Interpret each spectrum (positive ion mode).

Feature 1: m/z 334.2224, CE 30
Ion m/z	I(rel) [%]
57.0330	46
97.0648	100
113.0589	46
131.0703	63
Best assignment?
Composition C16H32NO6+; not identified further. (p = 0.93). RT 773 s.
Annotated peaks: m/z 57.0330 C3H5O+; m/z 97.0648 C6H9O+; m/z 113.0589 C6H9O2+; m/z 131.0703 C6H11O3+

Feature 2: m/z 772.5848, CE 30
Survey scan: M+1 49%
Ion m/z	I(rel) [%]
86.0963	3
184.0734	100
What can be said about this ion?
Likely formula C43H82NO8P ([M+H]+, ion C43H83NO8P+). Class: Glycerophospholipids. (p = 0.99). RT 775 s.
Annotated peaks: m/z 184.0734 C5H15NO4P+

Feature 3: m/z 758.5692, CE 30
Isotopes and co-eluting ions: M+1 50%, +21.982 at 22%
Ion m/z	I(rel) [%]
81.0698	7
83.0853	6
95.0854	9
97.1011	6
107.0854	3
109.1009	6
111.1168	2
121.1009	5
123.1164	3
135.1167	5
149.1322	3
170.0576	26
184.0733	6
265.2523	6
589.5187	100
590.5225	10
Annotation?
Likely formula C42H80NO8P ([M+H]+, ion C42H81NO8P+). Class: Glycerophospholipids. (p = 1.00). RT 775 s.
Ranked candidates for C42H80NO8P [M+H]+: CCCCCCCC=CCCCCCCCC(=O)OCC(COP(=O)(O)OCCN(C)C)OC(=O)CCCCCCCC=CCCCCCCCC (in silico), p=8%; PE-NMe2(20:2(11Z,14Z)/15:0), CCCCCC=CCC=CCCCCCCCCCC(=O)OCC(COP(=O)(O)OCCN(C)C)OC(=O)CCCCCCCCCCCCCC, p=4%; CCCCCCCC=CCCCCCCCC(=O)OC(COC(=O)CCCCCCCC=CCCCCCCCC)COP(=O)(O)OCCN(C)C (in silico), p=3%; not listed, p=85%
Annotated peaks: m/z 81.0698 C6H9+; m/z 83.0853 C6H11+; m/z 95.0854 C7H11+; m/z 97.1011 C7H13+; m/z 109.1009 C8H13+; m/z 121.1009 C9H13+; m/z 135.1167 C10H15+; m/z 170.0576 C4H13NO4P+; m/z 184.0733 C5H15NO4P+; m/z 265.2523 C18H33O+; m/z 589.5187 C38H69O4+ loss of C4H12NO4P

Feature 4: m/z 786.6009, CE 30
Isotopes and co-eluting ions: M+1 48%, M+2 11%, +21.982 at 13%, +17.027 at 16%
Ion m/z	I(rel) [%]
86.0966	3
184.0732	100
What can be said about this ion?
Fragments are those of a phosphatidylcholine. Mass fits PC 36:2, C44H84NO8P, as [M+H]+. Only the total of carbons and double bonds is known. RT 775 s.
Annotated peaks: m/z 184.0732 C5H15NO4P+

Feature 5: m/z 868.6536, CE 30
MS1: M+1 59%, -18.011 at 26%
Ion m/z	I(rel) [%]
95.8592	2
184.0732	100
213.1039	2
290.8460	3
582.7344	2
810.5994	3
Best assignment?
Not annotated. RT 775 s.

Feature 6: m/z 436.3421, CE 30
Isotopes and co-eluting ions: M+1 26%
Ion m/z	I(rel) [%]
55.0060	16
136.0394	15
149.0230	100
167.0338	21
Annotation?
Composition C26H46NO4+; not identified further. Class: Benzene and substituted derivatives. (p = 0.97). RT 775 s.
Ranked candidates for C26H42O4 [M+NH4]+: Dinonyl phthalate, CCCCCCCCCOC(=O)c1ccccc1C(=O)OCCCCCCCCC, p=9%; 2-octadecoxycarbonylbenzoic acid, CCCCCCCCCCCCCCCCCCOC(=O)c1ccccc1C(=O)O, p=4%; Octyl decyl phthalate, CCCCCCCCCCOC(=O)c1ccccc1C(=O)OCCCCCCCC, p=3%; not listed, p=84%
Annotated peaks: m/z 149.0230 C8H5O3+; m/z 167.0338 C8H7O4+

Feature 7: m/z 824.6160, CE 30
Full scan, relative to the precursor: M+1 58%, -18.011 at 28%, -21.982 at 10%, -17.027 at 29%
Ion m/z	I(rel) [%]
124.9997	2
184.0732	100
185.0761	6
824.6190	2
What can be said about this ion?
Composition C47H87NO8P+; not identified further. Class: Glycerophospholipids. (p = 1.00). RT 776 s.
Annotated peaks: m/z 184.0732 C5H15NO4P+; m/z 824.6190 C47H87NO8P+ precursor

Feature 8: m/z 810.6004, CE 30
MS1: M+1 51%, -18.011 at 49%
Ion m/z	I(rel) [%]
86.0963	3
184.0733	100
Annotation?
Likely formula C46H84NO8P ([M+H]+, ion C46H85NO8P+). Class: Glycerophospholipids. (p = 1.00). RT 777 s.
Annotated peaks: m/z 184.0733 C5H15NO4P+

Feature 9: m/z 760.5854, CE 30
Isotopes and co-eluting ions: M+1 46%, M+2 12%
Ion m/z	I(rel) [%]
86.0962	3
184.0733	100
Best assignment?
Fragments are those of a phosphatidylcholine. Mass fits PC 34:1, C42H82NO8P, as [M+H]+. RT 777 s.
Annotated peaks: m/z 184.0733 C5H15NO4P+

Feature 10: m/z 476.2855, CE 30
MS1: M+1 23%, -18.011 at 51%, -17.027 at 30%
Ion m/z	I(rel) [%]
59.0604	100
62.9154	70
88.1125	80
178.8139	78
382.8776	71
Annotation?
Unassigned. RT 777 s.

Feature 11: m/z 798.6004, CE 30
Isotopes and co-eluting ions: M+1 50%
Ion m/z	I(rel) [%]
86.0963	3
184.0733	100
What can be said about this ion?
Best ion formula, uncertain: C45H85NO8P+. RT 778 s.
Annotated peaks: m/z 184.0733 C5H15NO4P+

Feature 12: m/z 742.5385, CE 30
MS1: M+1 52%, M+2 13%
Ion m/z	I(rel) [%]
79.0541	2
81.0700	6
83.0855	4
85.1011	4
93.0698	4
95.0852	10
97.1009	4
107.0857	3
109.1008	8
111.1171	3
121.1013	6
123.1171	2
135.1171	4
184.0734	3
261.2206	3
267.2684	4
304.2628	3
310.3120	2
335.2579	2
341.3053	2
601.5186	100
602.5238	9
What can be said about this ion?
phosphatidylethanolamine; PE 36:3; C41H76NO8P; [M+H]+. RT 778 s.
Annotated peaks: m/z 81.0700 C6H9+; m/z 85.1011 C6H13+; m/z 93.0698 C7H9+; m/z 95.0852 C7H11+; m/z 97.1009 C7H13+; m/z 109.1008 C8H13+; m/z 121.1013 C9H13+; m/z 135.1171 C10H15+; m/z 601.5186 C39H69O4+ loss of C2H8NO4P

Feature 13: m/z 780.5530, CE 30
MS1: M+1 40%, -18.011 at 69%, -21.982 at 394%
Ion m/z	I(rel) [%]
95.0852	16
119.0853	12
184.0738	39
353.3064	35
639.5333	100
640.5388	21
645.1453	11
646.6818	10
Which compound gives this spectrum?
Composition C44H79NO8P+; not identified further. Class: Glycerophospholipids. (p = 1.00). RT 778 s.
Annotated peaks: m/z 95.0852 C7H11+; m/z 119.0853 C9H11+; m/z 184.0738 C5H15NO4P+; m/z 353.3064 C25H39N+•; m/z 639.5333 C42H71O4+ loss of C2H8NO4P

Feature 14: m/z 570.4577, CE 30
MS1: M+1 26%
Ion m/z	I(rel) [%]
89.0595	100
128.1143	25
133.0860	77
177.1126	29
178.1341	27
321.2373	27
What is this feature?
Likely formula C29H60O9 ([M+NH4]+, ion C29H64NO9+). Class: Organooxygen compounds. (p = 0.91). RT 779 s.
Ranked candidates for C29H60O9 [M+NH4]+: CCCCCCCCCCCC(C)OCCOCCOCCOCCOCCOCCOCCOCCO, p=26%; CCCCCCCCCCCCCOCCOCCOCCOCCOCCOCCOCCOCCO, p=14%; CCCCCCCCCCC(CC)OCCOCCOCCOCCOCCOCCOCCOCCO (in silico), p=4%; CCCCCCC(CCCCCC)OCCOCCOCCOCCOCCOCCOCCOCCO (in silico), p=3%; not listed, p=53%
Annotated peaks: m/z 89.0595 C4H9O2+; m/z 133.0860 C6H13O3+; m/z 177.1126 C8H17O4+; m/z 178.1341 C12H18O+•

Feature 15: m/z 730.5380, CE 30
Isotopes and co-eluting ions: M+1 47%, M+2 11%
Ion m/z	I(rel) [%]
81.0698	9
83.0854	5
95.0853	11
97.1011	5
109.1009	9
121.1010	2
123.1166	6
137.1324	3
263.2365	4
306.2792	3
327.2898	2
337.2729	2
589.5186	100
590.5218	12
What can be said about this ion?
PE 35:2, C40H76NO8P, [M+H]+; phosphatidylethanolamine by its class-specific fragments. Only the total of carbons and double bonds is known. RT 780 s.
Annotated peaks: m/z 81.0698 C6H9+; m/z 83.0854 C6H11+; m/z 95.0853 C7H11+; m/z 97.1011 C7H13+; m/z 109.1009 C8H13+; m/z 123.1166 C9H15+; m/z 263.2365 C18H31O+; m/z 589.5186 C38H69O4+ loss of C2H8NO4P

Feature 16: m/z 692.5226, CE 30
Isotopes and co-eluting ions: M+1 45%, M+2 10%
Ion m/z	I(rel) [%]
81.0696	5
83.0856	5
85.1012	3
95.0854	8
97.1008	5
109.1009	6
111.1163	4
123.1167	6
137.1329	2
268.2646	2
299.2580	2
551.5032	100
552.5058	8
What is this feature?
Lipid: PE 32:0 (C37H74NO8P, [M+H]+). RT 780 s.
Annotated peaks: m/z 81.0696 C6H9+; m/z 83.0856 C6H11+; m/z 95.0854 C7H11+; m/z 97.1008 C7H13+; m/z 109.1009 C8H13+; m/z 111.1163 C8H15+; m/z 123.1167 C9H15+; m/z 551.5032 C35H67O4+ loss of C2H8NO4P

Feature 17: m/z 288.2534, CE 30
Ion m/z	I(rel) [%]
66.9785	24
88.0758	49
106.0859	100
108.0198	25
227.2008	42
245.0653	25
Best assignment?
Lauryl diethanolamide, CCCCCCCCCCCC(=O)N(CCO)CCO or a close isomer (C16H33NO3, [M+H]+). Class: Fatty Acyls. (p = 0.96). RT 780 s.
Ranked candidates for C16H33NO3 [M+H]+: Lauryl diethanolamide, CCCCCCCCCCCC(=O)N(CCO)CCO, p=15%; not listed, p=85%
Annotated peaks: m/z 88.0758 C4H10NO+; m/z 106.0859 C4H12NO2+ loss of C12H22O; m/z 227.2008 C14H27O2+ loss of C2H7NO

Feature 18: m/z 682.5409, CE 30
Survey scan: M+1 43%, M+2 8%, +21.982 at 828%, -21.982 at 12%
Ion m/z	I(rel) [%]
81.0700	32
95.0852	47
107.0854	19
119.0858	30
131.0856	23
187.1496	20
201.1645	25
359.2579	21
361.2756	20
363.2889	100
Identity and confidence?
Composition C43H72NO5+; not identified further. Class: Glycerolipids. (p = 0.97). RT 781 s.
Annotated peaks: m/z 81.0700 C6H9+; m/z 95.0852 C7H11+; m/z 107.0854 C8H11+; m/z 119.0858 C9H11+; m/z 131.0856 C10H11+; m/z 359.2579 C23H35O3+; m/z 361.2756 C26H35N+•; m/z 363.2889 C23H39O3+

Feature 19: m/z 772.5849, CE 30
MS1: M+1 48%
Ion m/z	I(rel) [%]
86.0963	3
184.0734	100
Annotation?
Likely formula C43H82NO8P ([M+H]+, ion C43H83NO8P+). Class: Glycerophospholipids. (p = 0.99). RT 781 s.
Annotated peaks: m/z 184.0734 C5H15NO4P+

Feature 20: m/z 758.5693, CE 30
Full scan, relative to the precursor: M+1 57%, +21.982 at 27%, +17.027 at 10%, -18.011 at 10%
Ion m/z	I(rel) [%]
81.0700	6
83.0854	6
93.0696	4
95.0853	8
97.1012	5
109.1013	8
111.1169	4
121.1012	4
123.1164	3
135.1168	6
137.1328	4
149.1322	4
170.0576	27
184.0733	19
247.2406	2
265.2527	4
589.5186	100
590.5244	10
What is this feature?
Likely formula C42H80NO8P ([M+H]+, ion C42H81NO8P+). Class: Glycerophospholipids. (p = 1.00). RT 781 s.
Ranked candidates for C42H80NO8P [M+H]+: CCCCCCCC=CCCCCCCCC(=O)OCC(COP(=O)(O)OCCN(C)C)OC(=O)CCCCCCCC=CCCCCCCCC (in silico), p=8%; PE-NMe2(20:2(11Z,14Z)/15:0), CCCCCC=CCC=CCCCCCCCCCC(=O)OCC(COP(=O)(O)OCCN(C)C)OC(=O)CCCCCCCCCCCCCC, p=4%; CCCCCCCC=CCCCCCCCC(=O)OC(COC(=O)CCCCCCCC=CCCCCCCCC)COP(=O)(O)OCCN(C)C (in silico), p=3%; not listed, p=85%
Annotated peaks: m/z 81.0700 C6H9+; m/z 83.0854 C6H11+; m/z 95.0853 C7H11+; m/z 97.1012 C7H13+; m/z 109.1013 C8H13+; m/z 121.1012 C9H13+; m/z 135.1168 C10H15+; m/z 170.0576 C4H13NO4P+; m/z 184.0733 C5H15NO4P+; m/z 265.2527 C18H33O+; m/z 589.5186 C38H69O4+ loss of C4H12NO4P

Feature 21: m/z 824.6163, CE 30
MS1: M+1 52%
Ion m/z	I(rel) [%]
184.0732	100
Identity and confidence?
Likely formula C47H86NO8P ([M+H]+, ion C47H87NO8P+). Class: Glycerophospholipids. (p = 0.99). RT 781 s.
Annotated peaks: m/z 184.0732 C5H15NO4P+

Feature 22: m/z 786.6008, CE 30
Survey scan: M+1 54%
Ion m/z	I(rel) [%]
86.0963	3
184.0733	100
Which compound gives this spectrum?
Fragments are those of a phosphatidylcholine. Mass fits PC 36:2, C44H84NO8P, as [M+H]+. RT 781 s.
Annotated peaks: m/z 184.0733 C5H15NO4P+

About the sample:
Organism: Caenorhabditis elegans
MS platform: Thermo Orbitrap ID-X Tribrid
Run details: time: day 1 adult; medium: NGM plates with OP50, 51 mM NaCl; method: positive mode lipidomics, C18; material: whole worms (day 1 adults); genotype: wild type; chromatography: Reversed phase; Thermo Accucore Vanquish C18+ UHPLC (100 x 2.1mm, 1.5um)
Dataset: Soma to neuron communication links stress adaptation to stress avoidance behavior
